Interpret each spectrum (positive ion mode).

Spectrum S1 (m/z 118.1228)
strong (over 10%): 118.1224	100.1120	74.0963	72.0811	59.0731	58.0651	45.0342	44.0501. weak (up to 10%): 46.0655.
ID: Fragment formulas: 100.1120 C6H14N+, 44.0501 C2H6N+. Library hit: N,N-Diethylethanolamine; C6H15NO; [M+H]+; CCN(CC)CCO. (Organic nitrogen compounds / Organonitrogen compounds). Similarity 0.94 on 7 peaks.

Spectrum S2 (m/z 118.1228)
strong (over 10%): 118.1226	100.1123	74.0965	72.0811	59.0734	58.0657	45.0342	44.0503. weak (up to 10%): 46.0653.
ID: Peaks explained: 100.1123 C6H14N+, 74.0965 C4H12N+, 72.0811 C4H10N+, 58.0657 C3H8N+, 45.0342 C2H5O+, 44.0503 C2H6N+. N,N-Diethylethanolamine, C6H15NO, [M+H]+, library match (level 2). SMILES CCN(CC)CCO. Compound class: Organic nitrogen compounds / Organonitrogen compounds. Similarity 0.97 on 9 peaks.

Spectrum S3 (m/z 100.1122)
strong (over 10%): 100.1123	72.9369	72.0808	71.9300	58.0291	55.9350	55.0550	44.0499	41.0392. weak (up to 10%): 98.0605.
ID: Fragments: 72.0808 C4H10N+, 55.0550 C4H7+, 44.0499 C2H6N+. Ion C6H14N+, likely [M+H]+ of C6H13N; structure open.
Structure candidates for C6H13N [M+H]+, most likely first: CC1CCCCN1: 0.13; Cyclohexylamine, NC1CCCCC1: 0.06; 2,5-dimethylpyrrolidine, CC1CCC(C)N1: 0.03; none of these: 0.78

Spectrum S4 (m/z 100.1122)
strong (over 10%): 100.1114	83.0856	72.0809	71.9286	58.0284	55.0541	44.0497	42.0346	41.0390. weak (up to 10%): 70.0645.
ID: Fragments: 83.0856 C6H11+, 72.0809 C4H10N+, 55.0541 C4H7+, 44.0497 C2H6N+, 42.0346 C2H4N+, 41.0390 C3H5+. Ion C6H14N+, likely [M+H]+ of C6H13N; structure open.
Structure candidates for C6H13N [M+H]+, most likely first: CC1CCCCN1: 0.13; Cyclohexylamine, NC1CCCCC1: 0.06; 2,5-dimethylpyrrolidine, CC1CCC(C)N1: 0.03; none of these: 0.78

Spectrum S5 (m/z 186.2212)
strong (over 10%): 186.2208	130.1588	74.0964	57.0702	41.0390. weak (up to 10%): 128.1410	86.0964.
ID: Putatively Tributylamine (C12H27N, [M+H]+): CCCCN(CCCC)CCCC. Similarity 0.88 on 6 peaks.

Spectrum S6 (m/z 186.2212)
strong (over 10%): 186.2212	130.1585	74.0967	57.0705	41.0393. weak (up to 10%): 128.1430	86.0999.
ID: Peaks explained: 130.1585 C8H20N+, 128.1430 C8H18N+, 74.0967 C4H12N+, 57.0705 C4H9+. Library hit: Tributylamine; C12H27N; [M+H]+; CCCCN(CCCC)CCCC. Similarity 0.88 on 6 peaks.

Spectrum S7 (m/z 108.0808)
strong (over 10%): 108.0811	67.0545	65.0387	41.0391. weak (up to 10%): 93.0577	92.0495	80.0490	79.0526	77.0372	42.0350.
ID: Losses: C2H3N (acetonitrile) to 67.0545. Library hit: 2,6-Dimethylpyridine; C7H9N; [M+H]+; Cc1cccc(C)n1. Belongs to Organoheterocyclic compounds > Pyridines and derivatives. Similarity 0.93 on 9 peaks.

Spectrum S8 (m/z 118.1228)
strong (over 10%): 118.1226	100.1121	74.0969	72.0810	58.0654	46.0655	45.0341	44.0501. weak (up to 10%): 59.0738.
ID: Assigned ions: 100.1121 C6H14N+, 74.0969 C4H12N+, 72.0810 C4H10N+, 58.0654 C3H8N+, 45.0341 C2H5O+, 44.0501 C2H6N+. [M+H]+ of N,N-Diethylethanolamine (C6H15NO); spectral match. CCN(CC)CCO. (Organic nitrogen compounds > Organonitrogen compounds). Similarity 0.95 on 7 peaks.

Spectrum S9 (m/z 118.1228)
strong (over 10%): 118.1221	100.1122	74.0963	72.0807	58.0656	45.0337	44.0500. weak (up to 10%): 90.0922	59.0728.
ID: The precursor loses H2O (water) to 100.1122, C4H11N (diethylamine) to 45.0337. [M+H]+, C6H15NO, C(C)N(CC)CCO, N,N-Diethylethanolamine [level 2]. (Organic nitrogen compounds > Organonitrogen compounds). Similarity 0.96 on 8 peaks.

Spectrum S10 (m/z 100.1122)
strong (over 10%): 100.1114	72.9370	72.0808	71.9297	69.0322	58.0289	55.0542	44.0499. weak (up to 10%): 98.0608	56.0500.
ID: Ion C6H14N+, likely [M+H]+ of C6H13N; structure open.
Structure candidates for C6H13N [M+H]+, most likely first: CC1CCCCN1: 0.13; Cyclohexylamine, NC1CCCCC1: 0.06; 2,5-dimethylpyrrolidine, CC1CCC(C)N1: 0.03; none of these: 0.78

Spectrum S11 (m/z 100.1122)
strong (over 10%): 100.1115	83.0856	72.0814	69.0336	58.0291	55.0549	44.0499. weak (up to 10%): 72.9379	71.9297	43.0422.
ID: Peaks explained: 83.0856 C6H11+, 72.0814 C4H10N+, 55.0549 C4H7+, 44.0499 C2H6N+. Ion C6H14N+, likely [M+H]+ of C6H13N; structure open.
Structure candidates for C6H13N [M+H]+, most likely first: CC1CCCCN1: 0.13; Cyclohexylamine, NC1CCCCC1: 0.06; 2,5-dimethylpyrrolidine, CC1CCC(C)N1: 0.03; none of these: 0.78

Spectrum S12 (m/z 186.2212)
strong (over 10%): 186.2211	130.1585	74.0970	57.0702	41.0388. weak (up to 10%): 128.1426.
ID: Fragment formulas: 130.1585 C8H20N+, 74.0970 C4H12N+, 57.0702 C4H9+, 41.0388 C3H5+. The ion is C12H28N+. Class: Organonitrogen compounds.

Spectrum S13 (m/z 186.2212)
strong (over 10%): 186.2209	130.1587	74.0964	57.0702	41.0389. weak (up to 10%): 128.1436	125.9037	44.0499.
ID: Assigned ions: 130.1587 C8H20N+, 74.0964 C4H12N+, 57.0702 C4H9+. The ion is C12H28N+. Class: Organonitrogen compounds.

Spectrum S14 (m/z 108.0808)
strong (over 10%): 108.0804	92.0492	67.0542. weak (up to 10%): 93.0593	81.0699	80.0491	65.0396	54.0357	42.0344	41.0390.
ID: Losses: C2H3N (acetonitrile) to 67.0542. Tentative: 2,6-Dimethylpyridine (C7H9N, [M+H]+), Cc1cccc(C)n1, or a close isomer. Compound class: Organoheterocyclic compounds > Pyridines and derivatives. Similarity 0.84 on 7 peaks.

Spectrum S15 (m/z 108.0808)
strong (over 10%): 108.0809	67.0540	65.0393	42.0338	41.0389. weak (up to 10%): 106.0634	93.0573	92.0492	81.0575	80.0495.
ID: Losses: C2H4 (ethylene) to 80.0495, C2H3N (acetonitrile) to 67.0540. [M+H]+, C7H9N, Cc1cccc(C)n1, 2,6-Dimethylpyridine [level 2]. Class: Organoheterocyclic compounds / Pyridines and derivatives. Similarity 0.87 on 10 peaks.

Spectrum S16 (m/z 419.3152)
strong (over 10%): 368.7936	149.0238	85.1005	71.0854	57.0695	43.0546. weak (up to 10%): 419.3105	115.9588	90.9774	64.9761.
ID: Assigned ions: 149.0238 C8H5O3+, 85.1005 C6H13+, 71.0854 C5H11+, 57.0695 C4H9+, 43.0546 C3H7+. C26H42O4, seen as [M+H]+. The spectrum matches Bis(3,5,5-trimethylhexyl) phthalate, CC(CCOC(=O)c1ccccc1C(=O)OCCC(C)CC(C)(C)C)CC(C)(C)C (MSI level 2). Ambiguous: Maxacalcitol (C=C1C(=CC=C2CCCC3(C)C2CCC3C(C)OCCC(C)(C)O)CC(O)CC1O) fits too. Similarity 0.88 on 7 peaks.

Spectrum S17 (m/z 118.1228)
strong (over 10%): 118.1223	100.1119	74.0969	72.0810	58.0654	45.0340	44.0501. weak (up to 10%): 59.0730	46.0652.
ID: Neutral losses: H2O (water) to 100.1119, C4H11N (diethylamine) to 45.0340. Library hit: N,N-Diethylethanolamine; C6H15NO; [M+H]+; CCN(CC)CCO. Compound class: Organic nitrogen compounds / Organonitrogen compounds. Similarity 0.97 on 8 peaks.

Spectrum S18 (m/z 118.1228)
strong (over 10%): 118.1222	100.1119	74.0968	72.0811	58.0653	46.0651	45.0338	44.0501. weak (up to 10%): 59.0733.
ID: The precursor loses H2O (water) to 100.1119, C4H11N (diethylamine) to 45.0338. Putatively N,N-Diethylethanolamine (C6H15NO, [M+H]+): CCN(CC)CCO. Compound class: Organonitrogen compounds. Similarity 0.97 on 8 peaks.

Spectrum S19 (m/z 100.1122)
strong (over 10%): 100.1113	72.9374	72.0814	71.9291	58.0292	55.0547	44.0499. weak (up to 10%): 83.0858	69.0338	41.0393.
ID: Main product ions: 83.0858 C6H11+, 72.0814 C4H10N+, 55.0547 C4H7+, 44.0499 C2H6N+, 41.0393 C3H5+. Ion C6H14N+, likely [M+H]+ of C6H13N; structure open.
Structure candidates for C6H13N [M+H]+, most likely first: CC1CCCCN1: 0.13; Cyclohexylamine, NC1CCCCC1: 0.06; 2,5-dimethylpyrrolidine, CC1CCC(C)N1: 0.03; none of these: 0.78

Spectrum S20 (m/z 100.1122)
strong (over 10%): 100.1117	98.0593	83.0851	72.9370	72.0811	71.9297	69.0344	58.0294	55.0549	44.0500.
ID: Peaks explained: 83.0851 C6H11+, 72.0811 C4H10N+, 55.0549 C4H7+, 44.0500 C2H6N+. Ion C6H14N+, likely [M+H]+ of C6H13N; structure open.
Structure candidates for C6H13N [M+H]+, most likely first: CC1CCCCN1: 0.13; Cyclohexylamine, NC1CCCCC1: 0.06; 2,5-dimethylpyrrolidine, CC1CCC(C)N1: 0.03; none of these: 0.78

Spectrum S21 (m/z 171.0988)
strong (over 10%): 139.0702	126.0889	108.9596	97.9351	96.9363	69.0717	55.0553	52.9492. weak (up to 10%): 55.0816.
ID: No annotation.

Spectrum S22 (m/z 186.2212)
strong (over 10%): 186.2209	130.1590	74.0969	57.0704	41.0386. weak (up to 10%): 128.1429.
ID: Neutral losses: C4H8 (butene) to 130.1590. [M+H]+ of Tributylamine (C12H27N); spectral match. CCCCN(CCCC)CCCC. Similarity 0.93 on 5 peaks.

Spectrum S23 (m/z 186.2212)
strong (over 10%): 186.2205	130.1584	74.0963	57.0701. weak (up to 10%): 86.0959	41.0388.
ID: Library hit: Tributylamine; C12H27N; [M+H]+; CCCCN(CCCC)CCCC. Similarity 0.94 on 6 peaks.

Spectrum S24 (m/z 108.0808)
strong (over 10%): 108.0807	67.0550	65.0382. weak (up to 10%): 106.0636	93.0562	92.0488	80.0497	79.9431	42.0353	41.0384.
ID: Main product ions: 67.0550 C5H7+, 65.0382 C5H5+. Putatively 2,6-Dimethylpyridine (C7H9N, [M+H]+): Cc1cccc(C)n1. Belongs to Organoheterocyclic compounds / Pyridines and derivatives. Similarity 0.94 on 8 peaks.

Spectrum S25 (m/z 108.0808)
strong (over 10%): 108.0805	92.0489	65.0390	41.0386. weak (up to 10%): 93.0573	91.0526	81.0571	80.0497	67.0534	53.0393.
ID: Fragment formulas: 92.0489 C6H6N+, 80.0497 C5H6N+, 67.0534 C5H7+, 65.0390 C5H5+, 41.0386 C3H5+. C7H9N, seen as [M+H]+. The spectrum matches 2,6-Dimethylpyridine, Cc1cccc(C)n1 (MSI level 2). Compound class: Pyridines and derivatives. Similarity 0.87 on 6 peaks.

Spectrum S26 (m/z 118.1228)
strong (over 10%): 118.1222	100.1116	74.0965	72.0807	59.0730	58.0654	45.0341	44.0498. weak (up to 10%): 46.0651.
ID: Putatively N,N-Diethylethanolamine (C6H15NO, [M+H]+): CCN(CC)CCO. Belongs to Organic nitrogen compounds > Organonitrogen compounds. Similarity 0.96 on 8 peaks.

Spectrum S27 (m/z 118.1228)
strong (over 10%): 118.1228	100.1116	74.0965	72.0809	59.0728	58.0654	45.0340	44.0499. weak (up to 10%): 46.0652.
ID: Peaks explained: 100.1116 C6H14N+, 72.0809 C4H10N+, 45.0340 C2H5O+, 44.0499 C2H6N+. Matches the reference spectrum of N,N-Diethylethanolamine. Formula C6H15NO, ion [M+H]+, structure CCN(CC)CCO. Class: Organic nitrogen compounds > Organonitrogen compounds. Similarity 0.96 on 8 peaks.

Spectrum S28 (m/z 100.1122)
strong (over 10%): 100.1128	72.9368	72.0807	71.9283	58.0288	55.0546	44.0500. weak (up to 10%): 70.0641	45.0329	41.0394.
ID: Fragments: 72.0807 C4H10N+, 70.0641 C4H8N+, 55.0546 C4H7+, 44.0500 C2H6N+, 41.0394 C3H5+. Ion C6H14N+, likely [M+H]+ of C6H13N; structure open.
Structure candidates for C6H13N [M+H]+, most likely first: CC1CCCCN1: 0.13; Cyclohexylamine, NC1CCCCC1: 0.06; 2,5-dimethylpyrrolidine, CC1CCC(C)N1: 0.03; none of these: 0.78

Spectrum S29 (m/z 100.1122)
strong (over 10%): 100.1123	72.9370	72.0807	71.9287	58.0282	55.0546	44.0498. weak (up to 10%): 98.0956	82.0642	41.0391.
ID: Peaks explained: 72.0807 C4H10N+, 55.0546 C4H7+, 44.0498 C2H6N+, 41.0391 C3H5+. Ion C6H14N+, likely [M+H]+ of C6H13N; structure open.
Structure candidates for C6H13N [M+H]+, most likely first: CC1CCCCN1: 0.13; Cyclohexylamine, NC1CCCCC1: 0.06; 2,5-dimethylpyrrolidine, CC1CCC(C)N1: 0.03; none of these: 0.78

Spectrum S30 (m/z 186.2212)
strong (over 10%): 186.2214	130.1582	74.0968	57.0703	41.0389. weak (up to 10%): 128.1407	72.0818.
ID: Peaks explained: 130.1582 C8H20N+, 74.0968 C4H12N+, 57.0703 C4H9+, 41.0389 C3H5+. The ion is C12H28N+. Class: Organonitrogen compounds.

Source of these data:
Organism: Homo sapiens
Instrument: 6545 Q-TOF LC/MS
Data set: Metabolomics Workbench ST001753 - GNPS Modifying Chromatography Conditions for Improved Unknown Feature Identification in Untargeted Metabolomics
Tags: GNPS
Accession: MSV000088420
